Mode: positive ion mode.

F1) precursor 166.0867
102.884 = 32
103.056 = 391
104.061 = 168
106.065 = 31
118.069 = 55
119.073 = 36
120.082 = 999 "C8H10N+ phenylalanine immonium"
121.085 = 124
[M+H]+ of C9H11NO2: Phenylalanine, NC(Cc1ccccc1)C(=O)O. Class: Carboxylic acids and derivatives. Retention time: 0.5 min.
Structure candidates for C9H11NO2 [M+H]+, most likely first: Phenylalanine, NC(Cc1ccccc1)C(=O)O 0.91 | something else 0.09

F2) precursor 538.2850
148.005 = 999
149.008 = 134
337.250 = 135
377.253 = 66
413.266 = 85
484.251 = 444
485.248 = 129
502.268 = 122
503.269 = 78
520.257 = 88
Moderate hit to Taurocholic acid, C(CN=C(O)CCC(C)C1CCC2C3C(O)CC4CC(O)CCC4(C)C3CC(O)C12C)S(=O)(=O)O; C26H45NO7S as [M+Na]+. The formula is firmer than the structure. Belongs to Lipids and lipid-like molecules / Steroids and steroid derivatives. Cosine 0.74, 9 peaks. Retention time: 3.8 min.

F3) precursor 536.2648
147.974 = 102
148.004 = 999 "C2H7NNaO3S+"
411.249 = 167 "C24H36NaO4+"
412.264 = 85
429.238 = 90
484.252 = 47
500.256 = 60
518.254 = 178 "C26H41NNaO6S+ (loss of H2O)"
520.254 = 71
536.264 = 143
Ion C26H43NNaO7S+, likely [M+Na]+ of C26H43NO7S; structure open. Class: Steroids and steroid derivatives. Retention time: 4.1 min.
Structure candidates for C26H43NO7S [M+Na]+, most likely first: 7-oxo-taurodeoxycholate, CC(CCC(=O)NCCS(=O)(=O)O)C1CCC2C3C(=O)CC4CC(O)CCC4(C)C3CC(O)C12C 0.18 | CC(CCC(=O)NCCS(=O)(=O)O)C1CCC2C3C(O)C(=O)C4CC(O)CCC4(C)C3CCC12C (in silico) 0.05 | something else 0.77

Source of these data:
Source given for the study: animalia
Mass spectrometer: maXis
Preparation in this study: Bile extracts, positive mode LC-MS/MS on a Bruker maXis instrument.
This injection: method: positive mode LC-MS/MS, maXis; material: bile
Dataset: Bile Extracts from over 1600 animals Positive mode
